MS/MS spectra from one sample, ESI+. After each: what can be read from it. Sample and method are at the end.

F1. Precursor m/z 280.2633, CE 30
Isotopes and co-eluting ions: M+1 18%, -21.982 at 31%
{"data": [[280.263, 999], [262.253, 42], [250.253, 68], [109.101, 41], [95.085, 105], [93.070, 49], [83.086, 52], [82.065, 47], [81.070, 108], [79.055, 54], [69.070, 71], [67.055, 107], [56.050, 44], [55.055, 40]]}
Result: Composition C18H34NO+; not identified further. Estimated probability 0.99. Observed at 12.5 min.

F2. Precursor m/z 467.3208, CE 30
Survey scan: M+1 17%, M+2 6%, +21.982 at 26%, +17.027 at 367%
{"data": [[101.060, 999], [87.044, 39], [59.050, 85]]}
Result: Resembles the [M+H]+ spectrum of PPG (7) (CC(O)COC(C)COC(C)COC(C)COC(C)COC(C)COC(C)CO, m/z 425.3109); the precursor differs by +C2H2O. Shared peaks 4, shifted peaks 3. That gives C23H46O9 ([M+H]+). The link is tentative. Observed at 12.5 min.

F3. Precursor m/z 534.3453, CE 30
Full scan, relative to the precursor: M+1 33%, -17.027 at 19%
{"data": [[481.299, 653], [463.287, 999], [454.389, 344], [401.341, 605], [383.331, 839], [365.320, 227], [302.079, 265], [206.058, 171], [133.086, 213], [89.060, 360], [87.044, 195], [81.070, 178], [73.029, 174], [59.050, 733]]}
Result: Composition C27H52NO7S+; not identified further. Class: Steroids and steroid derivatives. Estimated probability 0.99. Observed at 12.5 min.

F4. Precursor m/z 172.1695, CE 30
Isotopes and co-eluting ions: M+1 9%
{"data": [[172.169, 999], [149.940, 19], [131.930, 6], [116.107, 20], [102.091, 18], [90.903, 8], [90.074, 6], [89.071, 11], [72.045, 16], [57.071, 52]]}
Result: C10H22NO+; most likely C10H21NO as [M+H]+. No structure assigned. Estimated probability 0.99. Observed at 12.3 min.
Chance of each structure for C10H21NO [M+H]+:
- N,N-Dimethyloctanamide, CCCCCCCC(=O)N(C)C: 18%
- something else: 82%

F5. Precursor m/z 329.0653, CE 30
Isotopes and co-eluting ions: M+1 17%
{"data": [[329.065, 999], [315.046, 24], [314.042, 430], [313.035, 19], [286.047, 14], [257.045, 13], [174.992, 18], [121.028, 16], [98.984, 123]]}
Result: C17H13O7+; most likely C17H12O7 as [M+H]+. No structure assigned. Class: Flavonoids. Estimated probability 0.93. Observed at 12.2 min.
Chance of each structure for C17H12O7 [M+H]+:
- COc1c(-c2ccc(O)cc2)oc2cc3c(c(O)c2c1=O)OCO3 (in silico): 15%
- COc1c2c(cc3oc(-c4ccc(O)cc4)c(O)c(=O)c13)OCO2 (in silico): 4%
- something else: 81%

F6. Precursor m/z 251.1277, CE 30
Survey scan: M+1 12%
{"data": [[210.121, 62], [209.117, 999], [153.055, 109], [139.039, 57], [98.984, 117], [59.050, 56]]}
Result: Composition C14H19O4+; not identified further. Estimated probability 1.00. Observed at 12.4 min.
Chance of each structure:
- CCCCCc1oc(CCC(=O)O)c(C(=O)O)c1C as [M+H-H2O]+: 12%
- (7-methoxy-2,2-dimethyl-3,4-dihydrochromen-6-yl) acetate, COc1cc2c(cc1OC(C)=O)CCC(C)(C)O2 as [M+H]+: 10%
- something else: 78%

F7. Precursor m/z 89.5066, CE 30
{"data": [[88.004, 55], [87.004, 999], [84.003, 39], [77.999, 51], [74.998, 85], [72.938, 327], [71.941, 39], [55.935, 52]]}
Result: No confident match or formula. Observed at 12.5 min.

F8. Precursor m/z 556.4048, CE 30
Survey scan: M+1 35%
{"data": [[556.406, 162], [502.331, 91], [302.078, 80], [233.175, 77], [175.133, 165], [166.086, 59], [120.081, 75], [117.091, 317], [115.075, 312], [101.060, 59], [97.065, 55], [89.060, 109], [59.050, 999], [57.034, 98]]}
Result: C27H58NO10+; most likely C27H54O10 as [M+NH4]+. No structure assigned. Class: Organooxygen compounds. Estimated probability 0.90. Observed at 12.5 min.
Chance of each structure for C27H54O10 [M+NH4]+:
- CC(O)COC(C)COC(C)COC(C)COC(C)COC(C)COC(C)COC(C)COCC1CO1 (in silico): 11%
- CC(CO)OCC(C)OCC(C)OCC(C)OCC(C)OCC(C)OCC(C)OCC(C)OCC1CO1 (in silico): 3%
- something else: 86%

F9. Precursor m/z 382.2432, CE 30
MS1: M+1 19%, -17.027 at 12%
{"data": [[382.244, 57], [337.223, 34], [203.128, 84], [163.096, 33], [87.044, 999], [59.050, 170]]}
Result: Composition C17H36NO8+; not identified further. Estimated probability 0.97. Observed at 12.4 min.

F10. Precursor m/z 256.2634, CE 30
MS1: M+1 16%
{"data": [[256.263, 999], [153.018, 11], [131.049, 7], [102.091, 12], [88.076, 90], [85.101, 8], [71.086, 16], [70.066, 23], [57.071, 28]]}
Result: Level 3: C16H33NO | [M+H]+ | 4-Dodecylmorpholine or isomer | CCCCCCCCCCCCN1CCOCC1 Chain, branch and double-bond positions are not determined. Observed at 12.3 min.

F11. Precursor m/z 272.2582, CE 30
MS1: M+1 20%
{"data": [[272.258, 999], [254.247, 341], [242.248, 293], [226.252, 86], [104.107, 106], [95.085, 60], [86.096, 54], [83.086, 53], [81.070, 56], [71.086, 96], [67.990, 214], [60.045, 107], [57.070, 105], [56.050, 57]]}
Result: Composition C16H34NO2+; not identified further. Estimated probability 1.00. Observed at 12.5 min.

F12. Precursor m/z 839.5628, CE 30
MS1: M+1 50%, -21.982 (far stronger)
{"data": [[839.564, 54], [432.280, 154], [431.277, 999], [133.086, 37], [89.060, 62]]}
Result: Composition C48H80NaO10+; not identified further. Estimated probability 0.98. Observed at 12.2 min.

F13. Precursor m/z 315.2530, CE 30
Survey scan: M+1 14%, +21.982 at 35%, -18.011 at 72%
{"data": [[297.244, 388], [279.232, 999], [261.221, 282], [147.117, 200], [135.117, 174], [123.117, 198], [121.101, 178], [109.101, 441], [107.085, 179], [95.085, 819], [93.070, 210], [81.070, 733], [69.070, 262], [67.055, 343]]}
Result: Composition C18H35O4+; not identified further. Estimated probability 1.00. Observed at 12.5 min.

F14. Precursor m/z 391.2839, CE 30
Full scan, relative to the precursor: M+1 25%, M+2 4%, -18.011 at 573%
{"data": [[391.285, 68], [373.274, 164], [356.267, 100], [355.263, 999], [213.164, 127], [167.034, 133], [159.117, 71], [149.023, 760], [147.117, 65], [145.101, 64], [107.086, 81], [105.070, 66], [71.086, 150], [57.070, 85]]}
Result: Composition C24H39O4+; not identified further. Class: Steroids and steroid derivatives. Estimated probability 1.00. Observed at 12.3 min.

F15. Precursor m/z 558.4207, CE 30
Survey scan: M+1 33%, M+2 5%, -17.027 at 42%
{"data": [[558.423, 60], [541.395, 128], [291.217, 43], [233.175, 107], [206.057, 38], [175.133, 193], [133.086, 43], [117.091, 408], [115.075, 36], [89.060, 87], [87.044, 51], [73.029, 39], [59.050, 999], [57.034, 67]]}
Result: PPG (9), CC(O)COC(C)COC(C)COC(C)COC(C)COC(C)COC(C)COC(C)COC(C)CO; C27H56O10, [M+NH4]+. No standard was run. Class: Organooxygen compounds. Estimated probability 0.93. Observed at 12.3 min.
Chance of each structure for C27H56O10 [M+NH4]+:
- PPG (9), CC(O)COC(C)COC(C)COC(C)COC(C)COC(C)COC(C)COC(C)COC(C)CO: 93%
- something else: 7%

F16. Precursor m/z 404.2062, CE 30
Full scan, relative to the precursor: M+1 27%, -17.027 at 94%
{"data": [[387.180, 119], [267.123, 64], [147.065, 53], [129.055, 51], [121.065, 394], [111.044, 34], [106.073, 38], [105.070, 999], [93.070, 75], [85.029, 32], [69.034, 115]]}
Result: C22H30NO6+; most likely C22H26O6 as [M+NH4]+. No structure assigned. Estimated probability 0.97. Observed at 12.3 min.
Chance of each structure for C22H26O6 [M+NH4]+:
- Cc1ccc(C2OC3COC(c4ccc(C)cc4)OC3C(C(O)CO)O2)cc1: 47%
- Cc1ccc(C2OCC(C(O)C(O)C3COC(c4ccc(C)cc4)O3)O2)cc1: 9%
- Cc1ccccc1C1OC2COC(c3ccccc3C)OC2C(C(O)CO)O1: 4%
- Cc1ccc(C2OCC(C3OC(c4ccc(C)cc4)OC3C(O)CO)O2)cc1: 3%
- something else: 37%

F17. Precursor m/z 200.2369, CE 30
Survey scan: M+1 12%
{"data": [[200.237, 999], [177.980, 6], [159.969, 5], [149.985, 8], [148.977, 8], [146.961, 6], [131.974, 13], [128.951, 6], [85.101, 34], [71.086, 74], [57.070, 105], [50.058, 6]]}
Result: Composition C13H30N+; not identified further. Class: Organonitrogen compounds. Estimated probability 1.00. Observed at 12.3 min.

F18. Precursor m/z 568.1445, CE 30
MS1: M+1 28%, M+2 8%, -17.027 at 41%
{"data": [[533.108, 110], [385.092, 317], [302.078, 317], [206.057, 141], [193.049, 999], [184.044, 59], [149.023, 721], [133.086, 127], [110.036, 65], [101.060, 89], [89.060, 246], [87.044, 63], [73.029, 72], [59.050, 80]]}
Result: C28H26NO12+; most likely C28H22O12 as [M+NH4]+. No structure assigned. Estimated probability 0.90. Observed at 12.3 min.
Chance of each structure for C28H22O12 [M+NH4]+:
- O=C(O)c1ccc(C(=O)OCCOC(=O)c2ccc(C(=O)OCCOC(=O)c3ccc(C(=O)O)cc3)cc2)cc1: 35%
- O=C(O)c1ccccc1C(=O)OCCOC(=O)c1ccccc1C(=O)OCCOC(=O)c1ccccc1C(=O)O (in silico): 4%
- something else: 61%

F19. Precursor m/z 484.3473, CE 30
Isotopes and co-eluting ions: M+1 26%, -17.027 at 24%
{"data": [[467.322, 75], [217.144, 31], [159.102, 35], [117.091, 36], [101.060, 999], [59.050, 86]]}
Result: C23H50NO9+; most likely C23H46O9 as [M+NH4]+. No structure assigned. Estimated probability 0.97. Observed at 12.5 min.
Chance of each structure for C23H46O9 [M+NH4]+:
- CC(=O)OC(C)COC(C)COC(C)COC(C)COC(C)COC(C)COC(C)CO (in silico): 10%
- CC(=O)OCC(C)OCC(C)OCC(C)OCC(C)OCC(C)OCC(C)OCC(C)O (in silico): 9%
- something else: 81%

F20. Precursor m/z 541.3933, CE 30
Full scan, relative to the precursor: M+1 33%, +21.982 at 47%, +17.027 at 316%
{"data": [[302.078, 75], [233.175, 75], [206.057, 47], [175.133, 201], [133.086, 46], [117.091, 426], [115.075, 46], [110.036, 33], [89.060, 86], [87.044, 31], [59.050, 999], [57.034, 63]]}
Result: [M+H]+, C27H56O10, CC(O)COC(C)COC(C)COC(C)COC(C)COC(C)COC(C)COC(C)COC(C)CO, PPG (9) [level 2] Stereochemistry is not determined. Observed at 12.3 min.

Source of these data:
MS platform: Thermo Scientific Q Exactive Plus
Accession: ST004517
